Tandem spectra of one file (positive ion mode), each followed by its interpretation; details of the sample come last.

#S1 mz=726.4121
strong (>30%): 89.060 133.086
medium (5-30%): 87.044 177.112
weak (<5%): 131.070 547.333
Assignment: C30H64NO18+; most likely C30H60O18 as [M+NH4]+. No structure assigned. Likely class: Organooxygen compounds. (p = 0.91). Eluted at 169 s.
Chance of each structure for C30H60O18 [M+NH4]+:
- OCCOCCOCCOCCOCCOCCOCCOCCOCCOCCOCCOCCOC1OC(CO)C(O)C(O)C1O (in silico), p=18%
- something else, p=82%
Assigned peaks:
- 87.044 = C4H7O2+
- 89.060 = C4H9O2+
- 133.086 = C6H13O3+
- 177.112 = C8H17O4+
- 547.333 = C24H51O13+

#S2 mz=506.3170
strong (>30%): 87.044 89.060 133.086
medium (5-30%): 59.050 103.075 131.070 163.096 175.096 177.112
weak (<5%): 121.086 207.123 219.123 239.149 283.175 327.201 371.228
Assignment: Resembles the [M+NH4]+ spectrum of undecaethylene glycol (OCCOCCOCCOCCOCCOCCOCCOCCOCCOCCOCCO, m/z 520.3328); the precursor differs by -CH2. Formula C21H44O12, [M+NH4]+. The scaffold is a hypothesis. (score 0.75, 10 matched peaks). Eluted at 170 s.
Assigned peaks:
- 59.050 = C3H7O+
- 87.044 = C4H7O2+
- 89.060 = C4H9O2+
- 131.070 = C6H11O3+
- 133.086 = C6H13O3+
- 163.096 = C7H15O4+
- 175.096 = C8H15O4+
- 177.112 = C8H17O4+
- 207.123 = C9H19O5+

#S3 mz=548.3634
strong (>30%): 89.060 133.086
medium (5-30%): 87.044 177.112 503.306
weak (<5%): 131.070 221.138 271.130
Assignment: C24H54NO12+; most likely C24H50O12 as [M+NH4]+. No structure assigned. Likely class: Organooxygen compounds. (p = 0.95). Eluted at 172 s.
Chance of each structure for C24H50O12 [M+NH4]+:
- CCOCCOCCOCCOCCOCCOCCOCCOCCOCCOCCOCCO (in silico), p=13%
- something else, p=87%
Assigned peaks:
- 87.044 = C4H7O2+
- 89.060 = C4H9O2+
- 133.086 = C6H13O3+
- 177.112 = C8H17O4+
- 503.306 = C22H47O12+

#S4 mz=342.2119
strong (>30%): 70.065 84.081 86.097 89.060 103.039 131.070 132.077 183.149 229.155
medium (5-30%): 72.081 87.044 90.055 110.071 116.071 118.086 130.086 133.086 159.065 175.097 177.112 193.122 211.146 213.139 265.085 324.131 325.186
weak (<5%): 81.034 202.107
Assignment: The ion is C14H32NO8+. (p = 0.99). Eluted at 174 s.
Assigned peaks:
- 81.034 = C5H5O+
- 87.044 = C4H7O2+
- 89.060 = C4H9O2+
- 103.039 = C4H7O3+
- 131.070 = C6H11O3+
- 133.086 = C6H13O3+
- 159.065 = C7H11O4+
- 175.097 = C8H15O4+
- 177.112 = C8H17O4+
- 193.122 = C12H17O2+
- 325.186 = C14H29O8+

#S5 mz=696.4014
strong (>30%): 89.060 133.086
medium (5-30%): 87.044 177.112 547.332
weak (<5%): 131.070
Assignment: C29H62NO17+; most likely C29H58O17 as [M+NH4]+. No structure assigned. Likely class: Organooxygen compounds. (p = 0.96). Eluted at 176 s.
Chance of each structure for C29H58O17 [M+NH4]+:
- OCCOCCOCCOCCOCCOCCOCCOCCOCCOCCOCCOCCOC1OCC(O)C(O)C1O (in silico), p=14%
- OCCOCCOCCOCCOCCOCCOCCOCCOCCOCCOCCOCCOC1OC(CO)C(O)C1O (in silico), p=4%
- something else, p=82%
Assigned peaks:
- 87.044 = C4H7O2+
- 89.060 = C4H9O2+
- 133.086 = C6H13O3+
- 177.112 = C8H17O4+
- 547.332 = C24H51O13+

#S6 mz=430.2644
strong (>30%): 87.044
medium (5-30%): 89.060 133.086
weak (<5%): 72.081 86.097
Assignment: C18H40NO10+; most likely C18H36O10 as [M+NH4]+. No structure assigned. (p = 1.00). Eluted at 179 s.
Chance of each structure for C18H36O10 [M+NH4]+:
- CC(=O)OCCOCCOCCOCCOCCOCCOCCOCCO (in silico), p=19%
- OCCOCCOCCOC=COCCOCCOCCOCCOCCO, p=4%
- something else, p=77%
Assigned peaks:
- 87.044 = C4H7O2+
- 89.060 = C4H9O2+
- 133.086 = C6H13O3+

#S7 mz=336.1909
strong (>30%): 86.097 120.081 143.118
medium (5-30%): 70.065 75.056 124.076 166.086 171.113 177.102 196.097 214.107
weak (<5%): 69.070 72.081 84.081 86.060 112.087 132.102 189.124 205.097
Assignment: C17H26N3O4+; most likely C17H25N3O4 as [M+H]+. No structure assigned. (p = 0.98). Eluted at 180 s.
Chance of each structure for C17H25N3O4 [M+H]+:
- Gly-Ile-Phe, CCC(C)C(NC(=O)CN)C(=O)NC(Cc1ccccc1)C(=O)O, p=49%
- Gly-Leu-Phe, CC(C)CC(NC(=O)CN)C(=O)NC(Cc1ccccc1)C(=O)O, p=25%
- something else, p=26%
Assigned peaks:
- 70.065 = C4H8N+
- 75.056 = C2H7N2O+
- 86.097 = C5H12N+
- 112.087 = C5H10N3+
- 120.081 = C8H10N+
- 124.076 = C7H10NO+
- 143.118 = C7H15N2O+
- 166.086 = C9H12NO2+
- 171.113 = C8H15N2O2+
- 177.102 = C10H13N2O+
- 196.097 = C10H14NO3+
- 205.097 = C11H13N2O2+
- 214.107 = C10H16NO4+

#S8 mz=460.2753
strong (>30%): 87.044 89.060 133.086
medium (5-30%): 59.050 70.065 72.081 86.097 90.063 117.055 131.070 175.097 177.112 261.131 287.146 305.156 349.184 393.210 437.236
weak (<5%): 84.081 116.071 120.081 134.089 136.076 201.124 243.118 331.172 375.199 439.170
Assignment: The ion is C19H42NO11+. (p = 0.93). Eluted at 180 s.
Assigned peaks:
- 59.050 = C3H7O+
- 87.044 = C4H7O2+
- 89.060 = C4H9O2+
- 117.055 = C5H9O3+
- 131.070 = C6H11O3+
- 133.086 = C6H13O3+
- 175.097 = C8H15O4+
- 177.112 = C8H17O4+
- 393.210 = C18H33O9+

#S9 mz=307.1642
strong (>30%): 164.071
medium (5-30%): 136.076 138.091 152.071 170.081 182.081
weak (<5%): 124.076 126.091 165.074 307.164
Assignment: The ion is C16H23N2O4+. (p = 0.99). Eluted at 181 s.
Assigned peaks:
- 126.091 = C7H12NO+
- 136.076 = C8H10NO+
- 138.091 = C8H12NO+
- 152.071 = C8H10NO2+
- 164.071 = C9H10NO2+
- 170.081 = C8H12NO3+
- 182.081 = C9H12NO3+
- 307.164 = C16H23N2O4+ (precursor)

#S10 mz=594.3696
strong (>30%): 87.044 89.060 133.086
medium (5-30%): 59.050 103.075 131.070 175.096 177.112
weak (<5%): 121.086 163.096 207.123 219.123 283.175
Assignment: C25H56NO14+; most likely C25H52O14 as [M+NH4]+. No structure assigned. (p = 0.81). Eluted at 181 s.
Assigned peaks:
- 59.050 = C3H7O+
- 87.044 = C4H7O2+
- 89.060 = C4H9O2+
- 103.075 = C5H11O2+
- 121.086 = C5H13O3+
- 131.070 = C6H11O3+
- 133.086 = C6H13O3+
- 163.096 = C7H15O4+
- 175.096 = C8H15O4+
- 177.112 = C8H17O4+
- 219.123 = C10H19O5+

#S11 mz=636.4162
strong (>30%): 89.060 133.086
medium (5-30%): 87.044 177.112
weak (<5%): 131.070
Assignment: C28H62NO14+; most likely C28H58O14 as [M+NH4]+. No structure assigned. (p = 0.94). Eluted at 183 s.
Chance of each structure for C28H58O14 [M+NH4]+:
- CCOCCOCCOCCOCCOCCOCCOCCOCCOCCOCCOCCOCCOCCO, p=19%
- OCCOCCOCCOCCOCCOCCOCCCCOCCOCCOCCOCCOCCOCCO (in silico), p=13%
- something else, p=68%
Assigned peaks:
- 87.044 = C4H7O2+
- 89.060 = C4H9O2+
- 133.086 = C6H13O3+
- 177.112 = C8H17O4+

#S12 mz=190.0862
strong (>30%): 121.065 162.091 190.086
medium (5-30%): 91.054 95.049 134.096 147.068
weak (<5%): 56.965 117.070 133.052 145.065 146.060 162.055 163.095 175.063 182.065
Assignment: The ion is C11H12NO2+. (p = 1.00). Eluted at 185 s.
Assigned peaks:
- 91.054 = C7H7+
- 95.049 = C6H7O+
- 117.070 = C9H9+
- 121.065 = C8H9O+
- 134.096 = C9H12N+
- 145.065 = C10H9O+
- 147.068 = C9H9NO+•
- 162.055 = C9H8NO2+
- 162.091 = C10H12NO+
- 190.086 = C11H12NO2+ (precursor)

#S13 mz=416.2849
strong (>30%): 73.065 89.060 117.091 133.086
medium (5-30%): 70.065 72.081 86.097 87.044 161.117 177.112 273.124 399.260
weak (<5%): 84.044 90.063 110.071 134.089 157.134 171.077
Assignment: The ion is C18H42NO9+. (p = 1.00). Eluted at 185 s.
Assigned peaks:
- 73.065 = C4H9O+
- 87.044 = C4H7O2+
- 89.060 = C4H9O2+
- 117.091 = C6H13O2+
- 133.086 = C6H13O3+
- 161.117 = C8H17O3+
- 177.112 = C8H17O4+
- 399.260 = C18H39O9+

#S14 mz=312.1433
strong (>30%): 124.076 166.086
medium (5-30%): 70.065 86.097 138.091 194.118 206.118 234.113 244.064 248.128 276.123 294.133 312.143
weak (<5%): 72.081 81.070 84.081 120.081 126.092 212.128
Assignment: The ion is C15H22NO6+. (p = 0.99). Eluted at 189 s.
Assigned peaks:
- 70.065 = C4H8N+
- 84.081 = C5H10N+
- 86.097 = C5H12N+
- 120.081 = C8H10N+
- 124.076 = C7H10NO+
- 138.091 = C8H12NO+
- 166.086 = C9H12NO2+
- 194.118 = C11H16NO2+
- 206.118 = C12H16NO2+
- 234.113 = C13H16NO3+
- 248.128 = C14H18NO3+
- 276.123 = C15H18NO4+
- 294.133 = C15H20NO5+
- 312.143 = C15H22NO6+ (precursor)

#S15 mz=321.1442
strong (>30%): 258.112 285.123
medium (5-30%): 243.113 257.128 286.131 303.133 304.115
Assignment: C16H21N2O5+; most likely C16H20N2O5 as [M+H]+. No structure assigned. (p = 0.90). Eluted at 193 s.
Assigned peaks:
- 243.113 = C14H15N2O2+
- 257.128 = C15H17N2O2+
- 258.112 = C15H16NO3+
- 285.123 = C16H17N2O3+
- 303.133 = C16H19N2O4+

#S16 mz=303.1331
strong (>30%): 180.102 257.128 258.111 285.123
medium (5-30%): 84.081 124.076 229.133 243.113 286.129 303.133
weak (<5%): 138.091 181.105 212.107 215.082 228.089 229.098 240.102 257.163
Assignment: The ion is C16H19N2O4+. (p = 0.99). Eluted at 193 s.
Assigned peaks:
- 84.081 = C5H10N+
- 124.076 = C7H10NO+
- 180.102 = C10H14NO2+
- 215.082 = C12H11N2O2+
- 229.133 = C14H17N2O+
- 243.113 = C14H15N2O2+
- 257.128 = C15H17N2O2+
- 258.111 = C15H16NO3+
- 285.123 = C16H17N2O3+
- 303.133 = C16H19N2O4+ (precursor)

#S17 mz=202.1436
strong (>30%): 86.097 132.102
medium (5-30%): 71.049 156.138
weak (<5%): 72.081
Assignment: C10H20NO3+; most likely C10H19NO3 as [M+H]+. No structure assigned. Likely class: Carboxylic acids and derivatives. (p = 1.00). Eluted at 196 s.
Assigned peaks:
- 71.049 = C4H7O+
- 72.081 = C4H10N+
- 86.097 = C5H12N+
- 132.102 = C6H14NO2+
- 156.138 = C9H18NO+

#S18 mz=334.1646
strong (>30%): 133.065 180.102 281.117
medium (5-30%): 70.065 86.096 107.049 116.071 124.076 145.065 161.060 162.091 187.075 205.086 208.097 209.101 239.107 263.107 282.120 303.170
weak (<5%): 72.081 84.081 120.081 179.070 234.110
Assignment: The ion is C18H24NO5+. (p = 0.99). Eluted at 196 s.
Assigned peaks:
- 107.049 = C7H7O+
- 133.065 = C9H9O+
- 145.065 = C10H9O+
- 161.060 = C10H9O2+
- 162.091 = C10H12NO+
- 180.102 = C10H14NO2+
- 187.075 = C12H11O2+
- 205.086 = C12H13O3+
- 208.097 = C11H14NO3+
- 239.107 = C16H15O2+
- 263.107 = C18H15O2+
- 281.117 = C18H17O3+

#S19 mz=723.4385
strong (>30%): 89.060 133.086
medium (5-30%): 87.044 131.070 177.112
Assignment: HO-PEG16-OH, OCCOCCOCCOCCOCCOCCOCCOCCOCCOCCOCCOCCOCCOCCOCCOCCO; C32H66O17, [M+H]+. No standard was run. (p = 0.95). Eluted at 197 s.
Chance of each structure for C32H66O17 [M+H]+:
- HO-PEG16-OH, OCCOCCOCCOCCOCCOCCOCCOCCOCCOCCOCCOCCOCCOCCOCCOCCO, p=95%
- something else, p=5%
Assigned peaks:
- 87.044 = C4H7O2+
- 89.060 = C4H9O2+ (*CCOCCO)
- 131.070 = C6H11O3+
- 133.086 = C6H13O3+ (*CCOCCOCCO)
- 177.112 = C8H17O4+ (*CCOCCOCCOCCO)

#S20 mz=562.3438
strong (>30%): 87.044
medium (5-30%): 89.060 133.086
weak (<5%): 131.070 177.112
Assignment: C24H52NO13+; most likely C24H48O13 as [M+NH4]+. No structure assigned. (p = 1.00). Eluted at 198 s.
Chance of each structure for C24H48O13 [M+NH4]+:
- CC(=O)OCCOCCOCCOCCOCCOCCOCCOCCOCCOCCOCCO (in silico), p=22%
- something else, p=78%
Assigned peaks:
- 87.044 = C4H7O2+
- 89.060 = C4H9O2+
- 133.086 = C6H13O3+

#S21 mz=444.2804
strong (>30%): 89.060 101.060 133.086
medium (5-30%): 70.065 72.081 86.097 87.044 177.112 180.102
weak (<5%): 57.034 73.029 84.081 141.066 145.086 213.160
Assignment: C19H42NO10+; most likely C19H38O10 as [M+NH4]+. No structure assigned. (p = 0.98). Eluted at 200 s.
Chance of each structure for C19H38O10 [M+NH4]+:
- CCOC(=O)CCOCCOCCOCCOCCOCCOCCOCCO, p=18%
- OCCOCCOCCOCCOCCOCCOCCOCCOCC1CO1, p=7%
- CC(=O)COCCOCCOCCOCCOCCOCCOCCOCCO (in silico), p=4%
- CCC(=O)OCCOCCOCCOCCOCCOCCOCCOCCO (in silico), p=3%
- something else, p=68%
Assigned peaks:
- 73.029 = C3H5O2+
- 87.044 = C4H7O2+
- 89.060 = C4H9O2+
- 101.060 = C5H9O2+
- 133.086 = C6H13O3+
- 145.086 = C7H13O3+
- 177.112 = C8H17O4+
- 180.102 = C10H14NO2+

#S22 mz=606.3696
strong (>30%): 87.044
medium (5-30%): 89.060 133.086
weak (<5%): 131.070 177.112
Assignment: C26H56NO14+; most likely C26H52O14 as [M+NH4]+. No structure assigned. Likely class: Carboxylic acids and derivatives. (p = 1.00). Eluted at 203 s.
Chance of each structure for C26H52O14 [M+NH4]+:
- CC(=O)OCCOCCOCCOCCOCCOCCOCCOCCOCCOCCOCCOCCO (in silico), p=23%
- something else, p=77%
Assigned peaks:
- 87.044 = C4H7O2+
- 89.060 = C4H9O2+
- 131.070 = C6H11O3+
- 133.086 = C6H13O3+

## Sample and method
Organism or sample type: Homo sapiens
Acquired on: Q Exactive
Study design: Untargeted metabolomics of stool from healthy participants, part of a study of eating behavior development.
Material: stool
Method: C18 RP-UHPLC, Q Exactive, positive mode
Extract: ethanol-water (9:1)
Clinical group: healthy
Data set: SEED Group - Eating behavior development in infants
